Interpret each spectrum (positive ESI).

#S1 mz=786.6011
- [184.072,100] (C5H15NO4P+)
- [757.190,11]
- [489.133,11]
- [242.279,10]
- [605.552,10] (C39H73O4+ (C5H12NO4P lost))
- [273.107,10]
- [86.097,9] (C5H12N+)
- [348.778,9]
- [782.121,9]
- [335.159,9] (C15H28O6P+)
- [255.049,9]
- [689.628,8]
- [602.509,8]
- [694.764,8]
- [530.131,8]
- [601.505,8]
- [524.480,8]
- [393.301,8] (C24H41O4+)
- [603.544,8] (C36H76O4P+ (C8H9NO4 lost))
- [539.075,7]
- [667.503,7]
- [197.118,7] (C11H17O3+)
-> Lipid: PC 36:2 (C44H84NO8P, [M+H]+). Retention time: 437 s.

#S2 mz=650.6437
- [264.267,100] (C18H34N+)
- [265.271,33]
- [282.277,26] (C18H36NO+)
- [252.268,16] (C17H34N+)
- [266.283,11] (C18H36N+)
- [647.432,11]
- [283.279,11]
- [247.243,9] (C18H31+)
- [186.878,8]
- [153.999,8]
- [632.630,8] (C42H82NO2+ (H2O lost))
- [123.120,8]
- [249.285,7]
- [648.431,7]
- [287.197,7]
- [368.384,7]
- [479.243,7]
- [93.073,7]
- [385.304,7]
- [141.013,7]
- [648.559,7]
- [543.005,7]
-> Cer 18:1;O2/24:0, C42H83NO3, [M+H]+; ceramide by its class-specific fragments. Retention time: 768 s.

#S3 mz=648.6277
- [264.270,100] (C18H34N+)
- [265.272,34]
- [282.279,18] (C18H36NO+)
- [252.267,11] (C17H34N+)
- [87.040,9]
- [283.282,9]
- [631.614,9]
- [191.031,8]
- [242.285,8] (C16H36N+)
- [115.097,7]
- [372.992,7]
- [461.024,7]
- [185.887,7]
- [211.204,6]
- [611.378,6]
- [134.998,6]
- [422.982,6]
- [263.922,6]
- [632.651,6]
- [352.362,6]
- [253.160,6]
- [261.988,6]
-> Cer 18:1;O2/24:1, C42H81NO3, [M+H]+; ceramide by its class-specific fragments. Retention time: 764 s.

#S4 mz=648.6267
- [264.268,100] (C18H34N+)
- [262.252,23] (C18H32N+)
- [265.270,21]
- [645.489,20]
- [263.252,19]
- [113.092,13]
- [252.270,13] (C17H34N+)
- [157.121,12]
- [646.419,12]
- [282.280,12] (C18H36NO+)
- [444.383,12]
- [98.984,12]
- [487.464,11]
- [237.125,11]
- [135.117,10] (C10H15+)
- [453.353,10]
- [298.195,10]
- [550.497,10]
- [122.878,10]
- [212.903,10]
- [284.287,9]
- [631.552,9]
-> Fragments are those of a ceramide. Mass fits Cer 18:1;O2/24:1, C42H81NO3, as [M+H]+. Retention time: 605 s.

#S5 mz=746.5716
- [603.534,100] (C39H71O4+ (C2H10NO4P lost))
- [605.551,79] (C39H73O4+ (C2H8NO4P lost))
- [604.534,49]
- [184.073,42] (C5H15NO4P+)
- [606.555,29]
- [339.291,25] (C21H39O3+)
- [167.042,19]
- [242.276,15]
- [60.055,15]
- [83.084,15] (C6H11+)
- [681.971,14]
- [165.167,14]
- [365.209,14]
- [95.084,14] (C7H11+)
- [129.055,13] (C6H9O3+)
- [547.392,13]
- [185.075,13]
- [521.439,13]
- [308.290,13]
- [516.246,13]
- [109.101,12] (C8H13+)
- [480.240,12]
-> Ion formula C41H81NO8P+; adduct and structure open. Class: Glycerophospholipids. Estimated probability 0.97. Retention time: 474 s.

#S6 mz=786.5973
- [184.074,100] (C5H15NO4P+)
- [185.074,16]
- [123.114,14]
- [243.286,14]
- [605.551,13] (C39H73O4+ (C5H12NO4P lost))
- [184.108,13] (C6H19NO3P+)
- [663.006,13]
- [127.116,13]
- [786.601,13] (C44H85NO8P+ precursor)
- [151.009,12]
- [223.131,11] (C13H19O3+)
- [274.901,11]
- [540.521,11]
- [467.398,10]
- [727.158,10]
- [406.262,10]
- [599.488,10]
- [360.276,10] (C19H38NO5+)
- [619.976,10]
- [662.612,10]
- [254.177,9] (C14H24NO3+)
- [428.799,9]
-> phosphatidylcholine; PC 36:2; C44H84NO8P; [M+H]+. Retention time: 407 s.

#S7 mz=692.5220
- [551.502,100] (C35H67O4+ (C2H8NO4P lost))
- [552.498,29] (C34H66NO4+ (C3H9O4P lost))
- [239.236,15] (C16H31O+)
- [313.273,12] (C19H37O3+)
- [282.285,10]
- [553.509,9]
- [109.100,8]
- [184.075,7]
- [113.097,6] (C7H13O+)
- [186.115,6]
- [277.213,6]
- [95.085,5] (C7H11+)
- [369.339,5]
- [222.229,5]
- [302.180,5]
- [135.116,5] (C10H15+)
- [155.101,5]
- [244.012,5]
- [551.894,5]
- [263.118,5]
- [283.276,5]
- [496.489,4] (C35H62N+ (C2H13O8P lost))
-> Ion formula C37H75NO8P+; adduct and structure open. Class: Glycerophospholipids. Estimated probability 1.00. Retention time: 518 s.

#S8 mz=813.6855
- [184.075,100]
- [675.634,10]
- [86.097,9] (C5H12N+)
- [164.991,9]
- [598.233,9]
- [119.085,8] (C9H11+)
- [282.129,8]
- [459.196,8]
- [538.492,8]
- [510.382,8]
- [743.409,8]
- [563.574,8] (C38H75O2+)
- [185.073,7]
- [627.572,7]
- [473.010,7]
- [778.476,7]
- [184.106,7]
- [673.345,7]
- [718.638,7]
- [297.207,7]
- [319.043,7]
- [811.661,7]
-> [M+H]+ of SM 42:2;O2, C47H93N2O6P (rule-based lipid annotation). Only the total of carbons and double bonds is known. Retention time: 448 s.

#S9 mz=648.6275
- [264.268,100] (C18H34N+)
- [282.276,34]
- [265.273,32]
- [630.625,17]
- [266.278,16]
- [252.269,15] (C17H34N+)
- [282.226,14]
- [216.928,11]
- [311.024,10]
- [199.950,9]
- [322.318,9]
- [283.285,9]
- [291.043,9]
- [366.978,9]
- [305.291,9]
- [645.435,9]
- [612.667,8]
- [646.591,8]
- [646.632,8]
- [331.335,8] (C24H43+)
- [616.205,8]
- [250.259,8]
-> Lipid: Cer 18:1;O2/24:1 (C42H81NO3, [M+H]+). Retention time: 770 s.

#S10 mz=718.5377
- [577.521,100] (C37H69O4+ (C2H8NO4P lost))
- [578.520,61]
- [165.164,23] (C12H21+)
- [576.505,15]
- [339.289,14] (C21H39O3+)
- [184.072,12] (C5H15NO4P+)
- [239.236,11] (C16H31O+)
- [579.518,11]
- [580.949,11]
- [137.135,10]
- [111.115,10]
- [198.057,10] (C12H8NO2+)
- [109.101,9] (C8H13+)
- [282.281,9] (C18H36NO+)
- [306.274,9]
- [321.213,9]
- [85.100,9] (C6H13+)
- [120.964,9]
- [179.195,9]
- [609.218,9]
- [69.902,9]
- [123.109,9]
-> Ion formula C39H77NO8P+; adduct and structure open. Class: Glycerophospholipids. Estimated probability 0.98. Retention time: 413 s.

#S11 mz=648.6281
- [264.268,100] (C18H34N+)
- [282.282,35]
- [252.267,28] (C17H34N+)
- [265.270,17]
- [264.305,10]
- [632.620,9]
- [630.621,8] (C42H80NO2+ (H2O lost))
- [253.272,6]
- [95.087,6]
- [646.630,5]
- [283.282,5]
- [136.035,5]
- [238.252,5] (C16H32N+)
- [177.114,5]
- [325.222,5]
- [262.261,5]
- [124.135,5]
- [646.442,5]
- [148.981,4]
- [368.409,4]
- [585.548,4]
- [623.941,4]
-> Fragments are those of a ceramide. Mass fits Cer 18:1;O2/24:1, C42H81NO3, as [M+H]+. Retention time: 769 s.

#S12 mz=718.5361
- [577.518,100] (C37H69O4+ (C2H8NO4P lost))
- [578.523,49]
- [579.529,21]
- [184.073,16] (C5H15NO4P+)
- [265.255,14] (C18H33O+)
- [308.298,13]
- [239.235,12] (C16H31O+)
- [580.536,11]
- [282.281,10] (C18H36NO+)
- [240.242,9]
- [95.086,8] (C7H11+)
- [81.069,8] (C6H9+)
- [314.282,7]
- [578.577,7]
- [576.495,7]
- [123.118,7]
- [63.980,6]
- [237.213,6]
- [577.687,6]
- [121.104,6]
- [235.249,6]
- [97.101,5] (C7H13+)
-> Ion formula C39H77NO8P+; adduct and structure open. Class: Glycerophospholipids. Estimated probability 0.98. Retention time: 633 s.

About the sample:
Mass spectrometer: maXis
Study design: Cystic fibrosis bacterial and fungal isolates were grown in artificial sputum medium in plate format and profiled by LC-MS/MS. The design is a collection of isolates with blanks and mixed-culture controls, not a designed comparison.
Run type: blank
Dataset: CF Strains ASM Media
MassIVE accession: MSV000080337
